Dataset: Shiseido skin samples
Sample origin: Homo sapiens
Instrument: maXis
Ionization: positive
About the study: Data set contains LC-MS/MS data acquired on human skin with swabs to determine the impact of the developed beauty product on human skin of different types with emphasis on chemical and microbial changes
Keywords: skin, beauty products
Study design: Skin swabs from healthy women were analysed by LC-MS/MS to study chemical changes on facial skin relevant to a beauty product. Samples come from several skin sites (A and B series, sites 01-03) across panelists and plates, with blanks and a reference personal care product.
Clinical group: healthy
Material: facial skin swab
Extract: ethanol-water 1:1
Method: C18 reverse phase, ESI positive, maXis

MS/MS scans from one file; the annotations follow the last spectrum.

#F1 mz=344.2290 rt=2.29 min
89.059 (rel. 5) "C4H9O2+ (*CCOCCO)", 133.086 (rel. 19) "C6H13O3+ (*CCOCCOCCO)", 177.114 (rel. 8) "C8H17O4+ (*CCOCCOCCOCCO)", 327.202 (rel. 100) "C14H31O8+", 328.205 (rel. 14), 344.228 (rel. 9) "precursor"
#F2 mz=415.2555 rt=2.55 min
87.044 (rel. 2) "C4H7O2+", 89.060 (rel. 36) "C4H9O2+ (*CCOCCO)", 131.072 (rel. 3) "C6H11O3+", 133.086 (rel. 57) "C6H13O3+ (*CCOCCOCCO)", 134.088 (rel. 4), 177.112 (rel. 40) "C8H17O4+ (*CCOCCOCCOCCO)", 178.114 (rel. 3), 221.139 (rel. 12) "C10H21O5+ (*CCOCCOCCOCCOCCO)", 239.149 (rel. 5) "C10H23O6+ (*OCCOCCOCCOCCOCCO)", 265.165 (rel. 4) "C12H25O6+ (*CCOCCOCCOCCOCCOCCO)", 283.177 (rel. 4) "C12H27O7+ (*OCCOCCOCCOCCOCCOCCO)", 327.201 (rel. 7) "C14H31O8+ (*OCCOCCOCCOCCOCCOCCOCCO)", 353.217 (rel. 2) "C16H33O8+ (*CCOCCOCCOCCOCCOCCOCCOCCO)", 371.231 (rel. 10) "C16H35O9+", 415.255 (rel. 100) "precursor"
#F3 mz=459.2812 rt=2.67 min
89.060 (rel. 23) "C4H9O2+ (*CCOCCO)", 107.072 (rel. 3) "C4H11O3+ (*OCCOCCO)", 133.086 (rel. 64) "C6H13O3+ (*CCOCCOCCO)", 134.089 (rel. 5), 175.098 (rel. 6) "C8H15O4+", 177.112 (rel. 40) "C8H17O4+ (*CCOCCOCCOCCO)", 178.116 (rel. 6), 221.140 (rel. 12) "C10H21O5+ (*CCOCCOCCOCCOCCO)", 265.165 (rel. 5) "C12H25O6+ (*CCOCCOCCOCCOCCOCCO)", 283.172 (rel. 3) "C12H27O7+ (*OCCOCCOCCOCCOCCOCCO)", 327.204 (rel. 8) "C14H31O8+ (*OCCOCCOCCOCCOCCOCCOCCO)", 371.226 (rel. 6) "C16H35O9+ (*OCCOCCOCCOCCOCCOCCOCCOCCO)", 415.252 (rel. 11) "C18H39O10+", 459.281 (rel. 100) "precursor"
#F4 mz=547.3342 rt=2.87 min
89.060 (rel. 15) "C4H9O2+", 131.071 (rel. 14) "C6H11O3+", 133.085 (rel. 37) "C6H13O3+", 175.096 (rel. 5) "C8H15O4+", 177.112 (rel. 39) "C8H17O4+", 221.139 (rel. 18) "C10H21O5+", 239.148 (rel. 8) "C10H23O6+", 249.111 (rel. 5) "C14H17O4+", 265.163 (rel. 5) "C12H25O6+", 309.191 (rel. 5) "C14H29O7+", 327.202 (rel. 4) "C14H31O8+", 353.222 (rel. 4), 360.801 (rel. 4), 371.231 (rel. 7) "C16H35O9+", 372.233 (rel. 4), 416.259 (rel. 5), 459.275 (rel. 7) "C20H43O11+", 490.745 (rel. 4), 492.799 (rel. 4), 503.306 (rel. 9) "C22H47O12+", 545.195 (rel. 14), 547.335 (rel. 100) "precursor"
#F5 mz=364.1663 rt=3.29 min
135.119 (rel. 5), 149.014 (rel. 5), 220.083 (rel. 5), 234.091 (rel. 8) "C16H12NO+", 245.155 (rel. 19), 250.138 (rel. 7), 264.109 (rel. 6), 265.103 (rel. 6), 274.137 (rel. 5) "C18H16N3+", 276.107 (rel. 7), 278.128 (rel. 40) "C17H16N3O+", 279.127 (rel. 6), 290.130 (rel. 18) "C18H16N3O+", 291.135 (rel. 6), 303.843 (rel. 5), 304.143 (rel. 7) "C19H18N3O+", 305.186 (rel. 24), 320.176 (rel. 84) "C20H22N3O+", 321.180 (rel. 38), 322.200 (rel. 6), 323.111 (rel. 6), 364.164 (rel. 100) "precursor"
#F6 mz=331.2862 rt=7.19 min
95.085 (rel. 15) "C7H11+", 123.119 (rel. 6) "C9H15+", 137.136 (rel. 11), 221.231 (rel. 9), 222.226 (rel. 9), 231.097 (rel. 6), 239.236 (rel. 92) "C16H31O+", 240.240 (rel. 14), 245.175 (rel. 7) "C13H25O4+", 265.171 (rel. 6), 272.176 (rel. 6), 272.887 (rel. 7), 275.257 (rel. 11) "C16H35O3+", 280.216 (rel. 7), 295.209 (rel. 9), 311.186 (rel. 15), 312.190 (rel. 35), 313.222 (rel. 13), 313.273 (rel. 100) "C19H37O3+", 314.284 (rel. 15), 315.269 (rel. 6), 329.205 (rel. 16)

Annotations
F1 (344.2290): [M+NH4]+ of C14H30O8: heptaethylene glycol, OCCOCCOCCOCCOCCOCCOCCO. Likely class: Organooxygen compounds.
Possible structures for C14H30O8 [M+NH4]+ (probability): heptaethylene glycol, OCCOCCOCCOCCOCCOCCOCCO 0.97; not listed 0.03
F2 (415.2555): Neutral formula C18H38O10 ([M+H]+); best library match Nonaethylene glycol, SMILES OCCOCCOCCOCCOCCOCCOCCOCCOCCO. Compound class: Organic oxygen compounds > Organooxygen compounds.
F3 (459.2812): Level 2: decaethylene glycol | C20H42O11 | [M+H]+ | C(COCCOCCOCCOCCOCCOCCOCCO)OCCOCCO. (Organic oxygen compounds > Organooxygen compounds)
F4 (547.3342): Ion formula C24H51O13+; adduct and structure open. Likely class: Organooxygen compounds.
F5 (364.1663): [M+H]+ of C21H21N3O3: Ozenoxacin, CNc1ncc(-c2ccc3c(=O)c(C(=O)O)cn(C4CC4)c3c2C)cc1C. Likely class: Quinolines and derivatives.
Possible structures for C21H21N3O3 [M+H]+ (probability): Ozenoxacin, CNc1ncc(-c2ccc3c(=O)c(C(=O)O)cn(C4CC4)c3c2C)cc1C 1.00; not listed 0.00
F6 (331.2862): Ion C19H39O4+, likely [M+H]+ of C19H38O4; structure open.
